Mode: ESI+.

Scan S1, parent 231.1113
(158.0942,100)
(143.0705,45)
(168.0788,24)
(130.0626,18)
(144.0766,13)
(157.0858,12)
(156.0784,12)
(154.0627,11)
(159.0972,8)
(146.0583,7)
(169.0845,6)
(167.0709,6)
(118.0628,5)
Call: Putatively Tetrahydroharman-3-carboxylic acid (C13H14N2O2, [M+H]+): CC1NC(C(=O)O)Cc2c1[nH]c1ccccc21. Belongs to Alkaloids and derivatives / Harmala alkaloids. tR 1.7 min.
Annotated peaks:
- 168.0788: C12H10N+ loss of CH5NO2
- 158.0942: C11H12N+ loss of C2H3NO2
- 156.0784: C11H10N+ loss of C2H5NO2
- 154.0627: C11H8N+ loss of C2H7NO2
- 146.0583: C9H8NO+ loss of C4H7NO
- 130.0626: C9H8N+ indolylmethyl (quinolinium)
- 118.0628: C8H8N+

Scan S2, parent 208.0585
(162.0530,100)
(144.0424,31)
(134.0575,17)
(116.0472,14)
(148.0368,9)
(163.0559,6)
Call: Ion C10H10NO4+, likely [M+H]+ of C10H9NO4; structure open. Class: Indoles and derivatives. Estimated probability 1.00. tR 1.7 min.
Annotated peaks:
- 162.0530: C9H8NO2+ loss of CH2O2
- 148.0368: C8H6NO2+ loss of C2H4O2
- 144.0424: C9H6NO+ loss of CH2O2 + H2O
- 134.0575: C8H8NO+ loss of C2H2O3
- 116.0472: C8H6N+ loss of C2H4O4
Chance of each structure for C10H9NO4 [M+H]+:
- 0.14 2-(7-hydroxy-2-oxo-1,3-dihydroindol-3-yl)acetic acid, O=C(O)CC1C(=O)Nc2c(O)cccc21
- 0.05 2-(6-hydroxy-2-oxo-1,3-dihydroindol-3-yl)acetic acid, O=C(O)CC1C(=O)Nc2cc(O)ccc21
- 0.03 2-(5-hydroxy-2-oxo-1,3-dihydroindol-3-yl)acetic acid, O=C(O)CC1C(=O)Nc2ccc(O)cc21 (in silico)
- 0.78 something else

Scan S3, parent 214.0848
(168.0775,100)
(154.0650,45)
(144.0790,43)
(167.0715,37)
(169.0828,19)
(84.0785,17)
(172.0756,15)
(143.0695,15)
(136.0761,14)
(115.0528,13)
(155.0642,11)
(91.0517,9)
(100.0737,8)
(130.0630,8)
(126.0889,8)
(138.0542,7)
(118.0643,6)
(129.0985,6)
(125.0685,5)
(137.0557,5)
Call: Ion C13H12NO2+, likely [M+H]+ of C13H11NO2; structure open. Estimated probability 0.91. tR 1.7 min.
Annotated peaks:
- 168.0775: C12H10N+ loss of CH2O2
- 154.0650: C11H8N+ loss of C2H4O2
- 144.0790: C10H10N+ loss of C3H2O2
- 138.0542: C7H8NO2+ loss of C6H4
- 130.0630: C9H8N+ loss of C4H4O2
- 118.0643: C8H8N+ loss of C5H4O2
- 115.0528: C9H7+ loss of C4H5NO2
- 91.0517: C7H7+
Chance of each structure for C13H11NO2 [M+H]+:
- 0.07 5-(1H-indol-3-yl)penta-2,4-dienoic acid, O=C(O)C=CC=Cc1c[nH]c2ccccc12
- 0.05 2-(3H-pyrrolo[1,2-a]indol-3-yl)acetic acid, O=C(O)CC1C=Cn2c1cc1ccccc12
- 0.88 something else

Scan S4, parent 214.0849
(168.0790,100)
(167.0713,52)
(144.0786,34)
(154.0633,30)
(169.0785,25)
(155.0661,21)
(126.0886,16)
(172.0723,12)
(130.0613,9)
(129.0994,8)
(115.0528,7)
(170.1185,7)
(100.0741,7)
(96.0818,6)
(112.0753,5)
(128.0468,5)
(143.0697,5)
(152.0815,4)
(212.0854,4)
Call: Ion C13H12NO2+, likely [M+H]+ of C13H11NO2; structure open. Estimated probability 0.92. tR 1.8 min.
Annotated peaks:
- 172.0723: C11H10NO+ loss of C2H2O
- 168.0790: C12H10N+ loss of CH2O2
- 154.0633: C11H8N+ loss of C2H4O2
- 144.0786: C10H10N+ loss of C3H2O2
- 128.0468: C9H6N+ loss of C4H6O2
- 115.0528: C9H7+ loss of C4H5NO2
Chance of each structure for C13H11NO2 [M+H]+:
- 0.07 5-(1H-indol-3-yl)penta-2,4-dienoic acid, O=C(O)C=CC=Cc1c[nH]c2ccccc12
- 0.05 2-(3H-pyrrolo[1,2-a]indol-3-yl)acetic acid, O=C(O)CC1C=Cn2c1cc1ccccc12
- 0.88 something else

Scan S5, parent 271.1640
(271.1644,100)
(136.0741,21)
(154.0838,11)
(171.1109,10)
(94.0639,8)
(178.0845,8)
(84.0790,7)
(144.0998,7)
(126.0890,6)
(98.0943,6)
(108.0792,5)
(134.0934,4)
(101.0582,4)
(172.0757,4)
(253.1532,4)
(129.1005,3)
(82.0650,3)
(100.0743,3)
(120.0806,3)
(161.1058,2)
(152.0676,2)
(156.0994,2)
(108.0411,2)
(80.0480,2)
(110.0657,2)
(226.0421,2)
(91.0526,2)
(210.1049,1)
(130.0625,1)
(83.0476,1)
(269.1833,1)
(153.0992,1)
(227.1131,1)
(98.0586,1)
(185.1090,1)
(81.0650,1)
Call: Ion C13H23N2O4+, likely [M+H]+ of C13H22N2O4; structure open. Estimated probability 0.75. tR 1.9 min.
Annotated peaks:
- 271.1644: C13H23N2O4+ (precursor)
- 253.1532: C13H21N2O3+ loss of H2O
- 178.0845: C10H12NO2+ loss of C3H11NO2
- 171.1109: C8H15N2O2+
- 161.1058: C10H13N2+
- 156.0994: C8H14NO2+
- 154.0838: C8H12NO2+
- 153.0992: C8H13N2O+
- 152.0676: C8H10NO2+
- 144.0998: C7H14NO2+
- 136.0741: C8H10NO+
- 134.0934: C9H12N+
- 130.0625: C9H8N+
- 129.1005: C6H13N2O+
- 126.0890: C7H12NO+
- 120.0806: C8H10N+
- 108.0792: C7H10N+
- 101.0582: C5H9O2+
- 100.0743: C5H10NO+
- 98.0943: C6H12N+
- 98.0586: C5H8NO+
- 94.0639: C6H8N+
- 91.0526: C7H7+
- 84.0790: C5H10N+
- 83.0476: C5H7O+
- 82.0650: C5H8N+
- 80.0480: C5H6N+
Chance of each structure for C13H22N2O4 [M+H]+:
- 0.10 O=C(O)CCCCN=CCC=NCCCCC(=O)O (in silico)
- 0.90 something else

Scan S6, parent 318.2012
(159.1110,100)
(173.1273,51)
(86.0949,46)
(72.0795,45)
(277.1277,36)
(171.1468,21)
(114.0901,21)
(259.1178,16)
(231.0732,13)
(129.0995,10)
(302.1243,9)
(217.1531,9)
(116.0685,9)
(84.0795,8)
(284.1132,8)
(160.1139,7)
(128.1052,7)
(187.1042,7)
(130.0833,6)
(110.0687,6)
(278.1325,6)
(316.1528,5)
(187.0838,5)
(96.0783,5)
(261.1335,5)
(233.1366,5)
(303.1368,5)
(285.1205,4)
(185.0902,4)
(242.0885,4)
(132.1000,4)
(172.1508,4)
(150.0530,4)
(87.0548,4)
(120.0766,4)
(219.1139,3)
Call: Ion C14H28N3O5+, likely [M+H]+ of C14H27N3O5; structure open. Class: Carboxylic acids and derivatives. Estimated probability 0.97. tR 2.0 min.
Annotated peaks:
- 233.1366: C11H21O5+ loss of C3H7N3
- 217.1531: C10H21N2O3+
- 187.1042: C8H15N2O3+
- 187.0838: C11H11N2O+
- 185.0902: C8H13N2O3+
- 173.1273: C8H17N2O2+
- 171.1468: C9H19N2O+
- 159.1110: C7H15N2O2+
- 130.0833: C6H12NO2+
- 129.0995: C6H13N2O+
- 128.1052: C7H14NO+
- 116.0685: C5H10NO2+
- 114.0901: C6H12NO+
- 110.0687: C5H8N3+
- 96.0783: C6H10N+
- 86.0949: C5H12N+
- 84.0795: C5H10N+
- 72.0795: C4H10N+
Chance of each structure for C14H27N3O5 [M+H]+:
- 0.08 Ser-Val-Leu, CC(C)CC(NC(=O)C(NC(=O)C(N)CO)C(C)C)C(=O)O
- 0.05 Ser-Val-Ile, CCC(C)C(NC(=O)C(NC(=O)C(N)CO)C(C)C)C(=O)O
- 0.03 Ser-Leu-Val, CC(C)CC(NC(=O)C(N)CO)C(=O)NC(C(=O)O)C(C)C
- 0.84 something else

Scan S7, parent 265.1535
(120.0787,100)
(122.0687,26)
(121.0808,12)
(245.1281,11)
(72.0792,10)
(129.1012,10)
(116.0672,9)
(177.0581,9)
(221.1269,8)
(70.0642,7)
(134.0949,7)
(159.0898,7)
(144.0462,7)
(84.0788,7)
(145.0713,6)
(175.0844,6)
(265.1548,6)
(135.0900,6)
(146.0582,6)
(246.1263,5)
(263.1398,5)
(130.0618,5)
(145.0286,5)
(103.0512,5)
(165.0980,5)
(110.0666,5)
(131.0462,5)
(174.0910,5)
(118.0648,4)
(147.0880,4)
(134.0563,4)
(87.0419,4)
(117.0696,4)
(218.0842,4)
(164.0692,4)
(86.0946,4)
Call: Ion C14H21N2O3+, likely [M+H]+ of C14H20N2O3; structure open. Class: Carboxylic acids and derivatives. Estimated probability 0.93. tR 2.1 min.
Annotated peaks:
- 265.1548: C14H21N2O3+ (precursor)
- 221.1269: C12H17N2O2+ loss of C2H4O
- 175.0844: C10H11N2O+ loss of C4H10O2
- 174.0910: C11H12NO+ loss of C3H9NO2
- 159.0898: C10H11N2+
- 146.0582: C9H8NO+
- 135.0900: C8H11N2+
- 134.0949: C9H12N+
- 131.0462: C9H7O+
- 129.1012: C6H13N2O+
- 120.0787: C8H10N+
- 118.0648: C8H8N+
- 87.0419: C4H7O2+
- 84.0788: C5H10N+
- 72.0792: C4H10N+
- 70.0642: C4H8N+
Chance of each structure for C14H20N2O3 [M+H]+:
- 0.17 Phenylalanylvaline, CC(C)C(NC(=O)C(N)Cc1ccccc1)C(=O)O
- 0.04 Valylphenylalanine, CC(C)C(N)C(=O)NC(Cc1ccccc1)C(=O)O
- 0.79 something else

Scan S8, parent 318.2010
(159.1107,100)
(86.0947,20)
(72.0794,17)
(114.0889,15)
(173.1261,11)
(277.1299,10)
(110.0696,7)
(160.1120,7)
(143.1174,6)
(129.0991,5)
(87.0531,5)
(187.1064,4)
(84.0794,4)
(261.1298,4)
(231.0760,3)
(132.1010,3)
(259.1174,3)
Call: Ion C14H28N3O5+, likely [M+H]+ of C14H27N3O5; structure open. Class: Carboxylic acids and derivatives. Estimated probability 0.96. tR 2.1 min.
Annotated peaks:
- 187.1064: C8H15N2O3+
- 173.1261: C8H17N2O2+
- 159.1107: C7H15N2O2+
- 143.1174: C7H15N2O+
- 114.0889: C6H12NO+
- 110.0696: C5H8N3+
- 87.0531: C3H7N2O+
- 86.0947: C5H12N+
- 84.0794: C5H10N+
- 72.0794: C4H10N+
Chance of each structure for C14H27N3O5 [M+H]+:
- 0.14 Ser-Val-Leu, CC(C)CC(NC(=O)C(NC(=O)C(N)CO)C(C)C)C(=O)O
- 0.07 Ser-Val-Ile, CCC(C)C(NC(=O)C(NC(=O)C(N)CO)C(C)C)C(=O)O
- 0.79 something else

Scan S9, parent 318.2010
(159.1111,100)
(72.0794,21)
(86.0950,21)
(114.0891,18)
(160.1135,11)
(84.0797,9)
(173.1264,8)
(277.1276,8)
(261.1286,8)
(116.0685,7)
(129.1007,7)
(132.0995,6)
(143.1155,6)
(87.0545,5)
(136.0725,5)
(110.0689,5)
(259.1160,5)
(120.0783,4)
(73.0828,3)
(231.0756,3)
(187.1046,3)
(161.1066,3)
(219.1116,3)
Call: Ion C14H28N3O5+, likely [M+H]+ of C14H27N3O5; structure open. Class: Carboxylic acids and derivatives. Estimated probability 0.96. tR 2.1 min.
Annotated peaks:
- 173.1264: C8H17N2O2+
- 159.1111: C7H15N2O2+
- 143.1155: C7H15N2O+
- 132.0995: C6H14NO2+
- 129.1007: C6H13N2O+
- 116.0685: C5H10NO2+
- 114.0891: C6H12NO+
- 110.0689: C5H8N3+
- 87.0545: C3H7N2O+
- 86.0950: C5H12N+
- 84.0797: C5H10N+
- 72.0794: C4H10N+
Chance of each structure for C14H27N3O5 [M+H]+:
- 0.08 Ser-Val-Leu, CC(C)CC(NC(=O)C(NC(=O)C(N)CO)C(C)C)C(=O)O
- 0.05 Ser-Val-Ile, CCC(C)C(NC(=O)C(NC(=O)C(N)CO)C(C)C)C(=O)O
- 0.03 Ser-Leu-Val, CC(C)CC(NC(=O)C(N)CO)C(=O)NC(C(=O)O)C(C)C
- 0.84 something else

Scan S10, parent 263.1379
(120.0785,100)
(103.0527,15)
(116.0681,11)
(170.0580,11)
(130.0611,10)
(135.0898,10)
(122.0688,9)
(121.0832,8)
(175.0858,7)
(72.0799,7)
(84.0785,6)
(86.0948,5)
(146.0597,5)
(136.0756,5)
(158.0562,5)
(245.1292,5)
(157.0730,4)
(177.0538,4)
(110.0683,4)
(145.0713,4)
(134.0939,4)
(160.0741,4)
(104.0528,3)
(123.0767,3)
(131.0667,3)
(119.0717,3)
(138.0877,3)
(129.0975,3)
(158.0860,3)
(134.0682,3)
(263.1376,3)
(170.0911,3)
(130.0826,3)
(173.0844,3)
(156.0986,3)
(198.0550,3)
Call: Best ion formula, uncertain: C14H19N2O3+. Class: Carboxylic acids and derivatives. Estimated probability 0.77. tR 2.2 min.
Annotated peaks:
- 263.1376: C14H19N2O3+ (precursor)
- 177.0538: C10H9O3+ loss of C4H10N2
- 175.0858: C10H11N2O+ loss of C4H8O2
- 170.0580: C11H8NO+ loss of C3H11NO2
- 157.0730: C10H9N2+
- 146.0597: C9H8NO+
- 136.0756: C8H10NO+
- 135.0898: C8H11N2+
- 120.0785: C8H10N+
- 116.0681: C5H10NO2+
- 103.0527: C8H7+
- 86.0948: C5H12N+
- 84.0785: C5H10N+
- 72.0799: C4H10N+

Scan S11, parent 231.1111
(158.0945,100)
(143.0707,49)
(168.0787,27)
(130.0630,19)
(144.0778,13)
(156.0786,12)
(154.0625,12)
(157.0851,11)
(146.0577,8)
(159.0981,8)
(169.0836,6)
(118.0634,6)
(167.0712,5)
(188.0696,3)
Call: Putatively Tetrahydroharman-3-carboxylic acid (C13H14N2O2, [M+H]+): C1c2c([nH]c3ccccc23)C(C)NC1C(=O)O. (Alkaloids and derivatives / Harmala alkaloids). tR 2.2 min.
Annotated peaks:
- 188.0696: C11H10NO2+ loss of C2H5N
- 168.0787: C12H10N+ loss of CH5NO2
- 158.0945: C11H12N+ loss of C2H3NO2
- 156.0786: C11H10N+ loss of C2H5NO2
- 154.0625: C11H8N+ loss of C2H7NO2
- 146.0577: C9H8NO+ loss of C4H7NO
- 144.0778: C10H10N+ loss of C3H5NO2
- 130.0630: C9H8N+ indolylmethyl (quinolinium)
- 118.0634: C8H8N+

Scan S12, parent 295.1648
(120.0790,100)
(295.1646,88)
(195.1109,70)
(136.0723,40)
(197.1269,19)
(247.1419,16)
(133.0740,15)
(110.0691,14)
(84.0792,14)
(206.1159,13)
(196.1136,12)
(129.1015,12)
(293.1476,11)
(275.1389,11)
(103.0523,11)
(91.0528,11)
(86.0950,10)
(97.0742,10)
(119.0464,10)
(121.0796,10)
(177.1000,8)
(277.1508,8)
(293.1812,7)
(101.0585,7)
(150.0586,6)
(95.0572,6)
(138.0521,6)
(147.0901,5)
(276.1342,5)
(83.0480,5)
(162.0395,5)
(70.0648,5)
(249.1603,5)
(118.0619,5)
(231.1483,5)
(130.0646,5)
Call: The ion is C15H23N2O4+. Estimated probability 0.94. tR 2.3 min.
Annotated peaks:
- 295.1646: C15H23N2O4+ (precursor)
- 277.1508: C15H21N2O3+ loss of H2O
- 247.1419: C14H19N2O2+ loss of CH4O2
- 231.1483: C14H19N2O+ loss of CH2O2 + H2O
- 206.1159: C12H16NO2+ loss of C3H7NO2
- 197.1269: C10H17N2O2+ loss of C5H6O2
- 195.1109: C10H15N2O2+
- 177.1000: C10H13N2O+
- 147.0901: C9H11N2+
- 138.0521: C7H8NO2+
- 133.0740: C8H9N2+
- 130.0646: C9H8N+
- 129.1015: C6H13N2O+
- 120.0790: C8H10N+
- 119.0464: C8H7O+
- 103.0523: C8H7+
- 101.0585: C5H9O2+
- 97.0742: C5H9N2+
- 91.0528: C7H7+
- 86.0950: C5H12N+
- 84.0792: C5H10N+
- 83.0480: C5H7O+
- 70.0648: C4H8N+

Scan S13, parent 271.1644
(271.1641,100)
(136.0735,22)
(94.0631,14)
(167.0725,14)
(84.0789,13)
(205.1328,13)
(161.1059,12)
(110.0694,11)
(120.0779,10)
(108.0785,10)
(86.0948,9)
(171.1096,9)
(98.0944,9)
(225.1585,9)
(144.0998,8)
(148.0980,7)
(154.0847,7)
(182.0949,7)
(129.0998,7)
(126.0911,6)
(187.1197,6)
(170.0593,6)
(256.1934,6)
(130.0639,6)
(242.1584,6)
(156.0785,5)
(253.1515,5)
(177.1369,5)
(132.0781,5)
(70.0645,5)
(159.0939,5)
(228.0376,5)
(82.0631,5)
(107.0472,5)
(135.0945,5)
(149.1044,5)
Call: Best ion formula, uncertain: C13H23N2O4+. Estimated probability 0.56. tR 2.4 min.
Annotated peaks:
- 271.1641: C13H23N2O4+ (precursor)
- 253.1515: C13H21N2O3+ loss of H2O
- 225.1585: C12H21N2O2+ loss of CH2O2
- 205.1328: C12H17N2O+ loss of CH6O3
- 187.1197: C12H15N2+ loss of CH8O4
- 182.0949: C13H12N+ loss of H11NO4
- 177.1369: C11H17N2+ loss of C2H6O4
- 171.1096: C8H15N2O2+
- 161.1059: C10H13N2+
- 156.0785: C11H10N+
- 154.0847: C8H12NO2+
- 149.1044: C9H13N2+
- 144.0998: C7H14NO2+
- 136.0735: C8H10NO+
- 132.0781: C9H10N+
- 130.0639: C9H8N+
- 129.0998: C6H13N2O+
- 126.0911: C7H12NO+
- 108.0785: C7H10N+
- 107.0472: C7H7O+
- 98.0944: C6H12N+
- 94.0631: C6H8N+
- 86.0948: C5H12N+
- 84.0789: C5H10N+
- 82.0631: C5H8N+
- 70.0645: C4H8N+

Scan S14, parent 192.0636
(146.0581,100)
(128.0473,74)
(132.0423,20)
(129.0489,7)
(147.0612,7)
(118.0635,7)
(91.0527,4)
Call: Level 2: (2-oxo-2,3-dihydro-1H-indol-3-yl)acetic acid | C10H9NO3 | [M+H]+ | O=C(O)CC1C(O)=Nc2ccccc21 Could also be 2-oxo-1,2,3,4-tetrahydroquinoline-4-carboxylic acid (O=C1CC(C(=O)O)c2ccccc2N1). Belongs to Indoles and derivatives. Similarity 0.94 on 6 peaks. tR 2.4 min.
Annotated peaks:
- 146.0581: C9H8NO+ loss of CH2O2
- 132.0423: C8H6NO+ loss of C2H4O2
- 128.0473: C9H6N+ loss of CH2O2 + H2O
- 118.0635: C8H8N+ loss of C2H2O3
- 91.0527: C7H7+

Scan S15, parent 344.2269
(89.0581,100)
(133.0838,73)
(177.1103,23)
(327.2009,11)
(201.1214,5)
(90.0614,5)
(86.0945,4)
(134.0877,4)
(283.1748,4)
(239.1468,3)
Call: [M+NH4]+ of C14H30O8: heptaethylene glycol, OCCOCCOCCOCCOCCOCCOCCO. Class: Organooxygen compounds. Estimated probability 0.95. tR 2.4 min.
Annotated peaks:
- 327.2009: C14H31O8+ loss of NH3
- 177.1103: C8H17O4+ (piece *CCOCCOCCOCCO)
- 133.0838: C6H13O3+ (piece *CCOCCOCCO)
- 89.0581: C4H9O2+ (piece *CCOCCO)
Chance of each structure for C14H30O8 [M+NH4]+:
- 0.95 heptaethylene glycol, OCCOCCOCCOCCOCCOCCOCCO
- 0.05 something else

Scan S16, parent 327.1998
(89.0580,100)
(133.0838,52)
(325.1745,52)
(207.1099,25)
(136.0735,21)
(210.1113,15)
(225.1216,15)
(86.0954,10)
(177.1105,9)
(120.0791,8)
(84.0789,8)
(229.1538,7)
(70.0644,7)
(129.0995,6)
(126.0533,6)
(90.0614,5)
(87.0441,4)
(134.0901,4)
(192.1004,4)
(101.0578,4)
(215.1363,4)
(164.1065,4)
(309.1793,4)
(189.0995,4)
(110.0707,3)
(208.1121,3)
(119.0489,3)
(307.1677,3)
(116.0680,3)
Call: [M+H]+ of C14H30O8: heptaethylene glycol, OCCOCCOCCOCCOCCOCCOCCO. Estimated probability 1.00. tR 2.5 min.
Annotated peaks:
- 177.1105: C8H17O4+ (piece *CCOCCOCCOCCO)
- 133.0838: C6H13O3+ (piece *CCOCCOCCO)
- 89.0580: C4H9O2+ (piece *CCOCCO)
- 87.0441: C4H7O2+
Chance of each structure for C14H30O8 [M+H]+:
- 1.00 heptaethylene glycol, OCCOCCOCCOCCOCCOCCOCCO
- 0.00 something else

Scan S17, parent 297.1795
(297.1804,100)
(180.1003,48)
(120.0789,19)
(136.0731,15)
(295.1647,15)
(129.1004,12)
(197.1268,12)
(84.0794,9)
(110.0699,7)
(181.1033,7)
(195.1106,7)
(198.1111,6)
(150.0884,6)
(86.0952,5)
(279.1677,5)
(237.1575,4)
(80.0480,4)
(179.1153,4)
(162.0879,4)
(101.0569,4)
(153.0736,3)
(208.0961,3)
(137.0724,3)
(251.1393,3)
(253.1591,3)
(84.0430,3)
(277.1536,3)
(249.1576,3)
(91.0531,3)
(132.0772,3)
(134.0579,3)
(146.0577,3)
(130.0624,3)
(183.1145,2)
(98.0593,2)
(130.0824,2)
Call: The ion is C15H25N2O4+. Estimated probability 0.96. tR 2.6 min.
Annotated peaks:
- 297.1804: C15H25N2O4+ (precursor)
- 279.1677: C15H23N2O3+ loss of H2O
- 249.1576: C14H21N2O2+ loss of CH4O2
- 237.1575: C13H21N2O2+ loss of C2H4O2
- 208.0961: C11H14NO3+ loss of C4H11NO
- 198.1111: C10H16NO3+ loss of C5H9NO
- 197.1268: C10H17N2O2+
- 195.1106: C10H15N2O2+
- 183.1145: C14H15+
- 180.1003: C10H14NO2+
- 179.1153: C10H15N2O+
- 150.0884: C9H12NO+
- 146.0577: C9H8NO+
- 136.0731: C8H10NO+
- 134.0579: C8H8NO+
- 130.0624: C9H8N+
- 129.1004: C6H13N2O+
- 120.0789: C8H10N+
- 98.0593: C5H8NO+
- 91.0531: C7H7+
- 86.0952: C5H12N+
- 84.0794: C5H10N+
- 84.0430: C4H6NO+
- 80.0480: C5H6N+

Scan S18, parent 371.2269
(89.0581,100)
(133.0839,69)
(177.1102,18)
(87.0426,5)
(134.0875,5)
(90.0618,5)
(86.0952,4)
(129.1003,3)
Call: [M+H]+ of C16H34O9: Octaethylene glycol, OCCOCCOCCOCCOCCOCCOCCOCCO. Class: Organooxygen compounds. Estimated probability 0.91. tR 2.6 min.
Annotated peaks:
- 177.1102: C8H17O4+ (piece *CCOCCOCCOCCO)
- 133.0839: C6H13O3+ (piece *CCOCCOCCO)
- 89.0581: C4H9O2+ (piece *CCOCCO)
- 87.0426: C4H7O2+
Chance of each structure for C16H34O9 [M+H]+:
- 0.91 Octaethylene glycol, OCCOCCOCCOCCOCCOCCOCCOCCO
- 0.09 something else

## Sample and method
Species: Homo sapiens
Acquired on: maXis
Run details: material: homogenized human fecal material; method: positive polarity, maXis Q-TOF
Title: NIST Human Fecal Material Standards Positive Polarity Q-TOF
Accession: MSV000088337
